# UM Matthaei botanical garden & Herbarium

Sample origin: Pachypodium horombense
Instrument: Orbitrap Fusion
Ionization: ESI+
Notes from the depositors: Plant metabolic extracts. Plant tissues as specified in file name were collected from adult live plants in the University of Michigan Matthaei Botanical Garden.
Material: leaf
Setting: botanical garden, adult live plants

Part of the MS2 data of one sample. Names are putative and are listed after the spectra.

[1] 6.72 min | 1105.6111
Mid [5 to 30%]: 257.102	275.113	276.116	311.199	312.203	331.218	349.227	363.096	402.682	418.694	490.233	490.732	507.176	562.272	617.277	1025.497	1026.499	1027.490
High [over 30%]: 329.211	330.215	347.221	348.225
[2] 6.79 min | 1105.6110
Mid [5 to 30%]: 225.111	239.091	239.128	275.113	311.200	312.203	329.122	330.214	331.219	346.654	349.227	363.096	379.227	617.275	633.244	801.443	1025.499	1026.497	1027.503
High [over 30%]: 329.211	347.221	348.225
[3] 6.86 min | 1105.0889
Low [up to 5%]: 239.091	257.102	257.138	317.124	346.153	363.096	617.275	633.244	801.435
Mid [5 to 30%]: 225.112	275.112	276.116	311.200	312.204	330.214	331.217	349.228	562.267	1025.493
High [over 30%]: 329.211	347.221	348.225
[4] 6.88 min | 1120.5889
Low [up to 5%]: 79.055	97.029	127.076	209.081	635.379
Mid [5 to 30%]: 85.029 [C4H5O2+]	95.050 [C6H7O+]	115.076 [C6H11O2+]	127.039 [C6H7O3+]	145.050 [C6H9O4+]	163.060 [C6H11O5+]	239.091 [C12H15O5+]	257.102 [C12H17O6+]	275.113 [C12H19O7+]	325.113 [C12H21O10+]	329.211 [C21H29O3+]	491.300 [C28H43O7+]
High [over 30%]: 97.065 [C6H9O+]	113.060 [C6H9O2+]	145.086 [C7H13O3+]	347.221 [C21H31O4+]
[5] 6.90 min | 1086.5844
Low [up to 5%]: 79.055	85.029	115.076	145.050	239.091	257.101	275.113
Mid [5 to 30%]: 95.050 [C6H7O+]	145.086 [C7H13O3+]	313.180 [C20H25O3+]	619.347 [C34H51O10+]
High [over 30%]: 97.065 [C6H9O+]	113.060 [C6H9O2+]	331.190 [C20H27O4+]	475.269 [C27H39O7+]
[6] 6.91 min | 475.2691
Low [up to 5%]: 59.050 [C3H7O+]	67.055	87.045	127.076 [C7H11O2+]	131.086	157.102	195.117	205.086	235.148 [C18H19+]	249.163	253.158 [C18H21O+]	277.158	457.258 [C27H37O6+ loss of H2O]
Mid [5 to 30%]: 69.034 [C4H5O+]	95.050 [C6H7O+]	113.060 [C6H9O2+]	145.086 [C7H13O3+]	145.101 [C11H13+]	295.169 [C20H23O2+]	331.190 [C20H27O4+]
High [over 30%]: 313.180 [C20H25O3+]	475.269 [C27H39O7+ (precursor)]
[7] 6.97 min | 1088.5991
Low [up to 5%]: 79.055	85.029	85.065	115.076	145.049	239.091	257.102	275.112	297.185
Mid [5 to 30%]: 95.050 [C6H7O+]	97.065 [C6H9O+]	145.086 [C7H13O3+]	315.195 [C20H27O3+]	477.285 [C27H41O7+]
High [over 30%]: 113.060 [C6H9O2+]	333.206 [C20H29O4+]
[8] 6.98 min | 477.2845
Low [up to 5%]: 67.055	81.071	127.076	131.086	157.101	215.143	235.148	251.178	271.170	477.281 [C27H41O7+ (precursor)]
Mid [5 to 30%]: 69.034 [C4H5O+]	95.050 [C6H7O+]	145.086 [C7H13O3+]	183.117	197.132	199.148	237.164	279.174	333.205 [C20H29O4+]
High [over 30%]: 113.060 [C6H9O2+]	297.185 [C20H25O2+]	315.195 [C20H27O3+]
[9] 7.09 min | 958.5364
Low [up to 5%]: 67.055	79.055	85.029	115.076 [C6H11O2+]	145.049	239.091	257.102	275.112 [C12H19O7+]
Mid [5 to 30%]: 69.034 [C4H5O+]	95.050 [C6H7O+]	97.065 [C6H9O+]	145.086 [C7H13O3+]	329.211 [C21H29O3+]	491.300 [C28H43O7+]
High [over 30%]: 113.060 [C6H9O2+]	347.221 [C21H31O4+]
[10] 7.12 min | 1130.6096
Low [up to 5%]: 79.055	85.029	115.075	145.050	239.092	257.102	275.112	375.216
Mid [5 to 30%]: 95.050 [C6H7O+]	97.065 [C6H9O+]	145.086 [C7H13O3+]	197.132 [C15H17+]	297.185 [C20H25O2+]	315.195 [C20H27O3+]
High [over 30%]: 113.060 [C6H9O2+]
[11] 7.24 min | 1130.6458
Low [up to 5%]: 79.055	85.029	85.065	115.076	145.050	239.092	257.102	275.112	635.377
Mid [5 to 30%]: 95.050 [C6H7O+]	97.065 [C6H9O+]	145.086 [C7H13O3+]	190.144 [C9H20NO3+]	329.211 [C21H29O3+]	352.196 [C15H30NO8+]	491.301 [C28H43O7+]
High [over 30%]: 113.060 [C6H9O2+]	347.221 [C21H31O4+]
[12] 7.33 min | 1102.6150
Low [up to 5%]: 225.112	239.092	257.102	635.382
Mid [5 to 30%]: 275.112 [C12H19O7+]	329.211 [C21H29O3+]
High [over 30%]: 347.221 [C21H31O4+]	491.300 [C28H43O7+]
[13] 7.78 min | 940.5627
Low [up to 5%]: 67.055 [C5H7+]	162.112 [C7H16NO3+]	213.164	635.379
Mid [5 to 30%]: 69.034 [C4H5O+]	95.050 [C6H7O+]	97.065 [C6H9O+]	329.211 [C21H29O3+]
High [over 30%]: 113.060 [C6H9O2+]	145.086 [C7H13O3+]	347.221 [C21H31O4+]	491.300 [C28H43O7+]

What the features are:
1 (1105.6111): Not annotated.
2 (1105.6110): Unknown.
3 (1105.0889): No confident match or formula.
4 (1120.5889): C54H90NO23+; most likely C54H86O23 as [M+NH4]+. No structure assigned. Likely class: Organooxygen compounds. Confidence 0.98.
Possible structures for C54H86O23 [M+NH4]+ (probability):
  COC1CC(OC2CCC3(C)C(=CCC4C3CCC3(C)C5C6COC5(C)OC43O6)C2)OC(C)C1OC1CC(OC)C(OC2CC(OC)C(OC3OC(COC4OC(CO)C(O)C(O)C4O)C(O)C(O)C3O)C(C)O2)C(C)O1 (in silico) (6%)
  COC1CC(OC2CCC3(C)C(=CCC4C3CCC3(C)C5C6COC5(C)OC43O6)C2)OC(C)C1OC1CC(OC)C(OC2CC(OC)C(OC3OC(CO)C(OC4OC(CO)C(O)C(O)C4O)C(O)C3O)C(C)O2)C(C)O1 (in silico) (4%)
  not listed (90%)
5 (1086.5844): C54H88NO21+; most likely C54H84O21 as [M+NH4]+. No structure assigned. Likely class: Organooxygen compounds. Confidence 0.98.
Possible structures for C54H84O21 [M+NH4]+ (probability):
  COC1CC(OC2CC3=CCC4C(=O)C(c5ccoc5C)CCC4C3(C)CC2O)OC(C)C1OC1CC(OC)C(OC2CC(OC)C(OC3CC(OC)C(OC4OC(CO)C(O)C(O)C4O)C(C)O3)C(C)O2)C(C)O1 (in silico) (13%)
  not listed (87%)
6 (475.2691): Ion formula C27H39O7+; adduct and structure open. Confidence 0.99.
7 (1088.5991): C54H90NO21+; most likely C54H86O21 as [M+NH4]+. No structure assigned. Likely class: Organooxygen compounds.
8 (477.2845): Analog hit: Periplocymarin | COC1CC(OC2CCC3(C)C4CCC5(C)C(C6=CC(=O)OC6)CCC5(O)C4CCC3(O)C2)OC(C)C1O | [M+H]+ | delta -58.0419 | -C3H6O. (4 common, 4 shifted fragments) So [M+H]+ of C27H40O7. The link is tentative.
9 (958.5364): C48H80NO18+; most likely C48H76O18 as [M+NH4]+. No structure assigned. Confidence 0.99.
Possible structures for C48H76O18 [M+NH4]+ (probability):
  COC1CC(OC2CCC3(C)C(=CCC4C3CCC3(C)C5C6COC5(C)OC43O6)C2)OC(C)C1OC1CC(OC)C(OC2CC(OC)C(OC3OC(CO)C(O)C(O)C3O)C(C)O2)C(C)O1 (in silico) (9%)
  COC1CC(OC2CCC3(C)C(=CCC45OC(C)C6CCC(=O)C6(C)C(CC43)O5)C2)OC(C)C1OC1CC(OC)C(OC2CC(OC)C(OC3OC(CO)C(O)C(O)C3O)C(C)O2)C(C)O1 (in silico) (7%)
  not listed (84%)
10 (1130.6096): C56H92NO22+; most likely C56H88O22 as [M+NH4]+. No structure assigned. Confidence 0.96.
Possible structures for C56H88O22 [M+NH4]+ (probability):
  COC1CC(OC2C(C)OC(C3CCC4(COC(C)=O)C(=CCC5C4CCC4(C)C6C7COC6(C)OC54O7)C3)CC2OC)OC(C)C1OC1CC(O)C(OC2CC(OC)C(OC3OC(CO)C(O)C(O)C3O)C(C)O2)C(C)O1 (11%)
  not listed (89%)
11 (1130.6458): C57H96NO21+; most likely C57H92O21 as [M+NH4]+. No structure assigned. Confidence 0.92.
12 (1102.6150): C55H92NO21+; most likely C55H88O21 as [M+NH4]+. No structure assigned. Confidence 0.96.
13 (940.5627): C49H82NO16+; most likely C49H78O16 as [M+NH4]+. No structure assigned. Confidence 0.99.
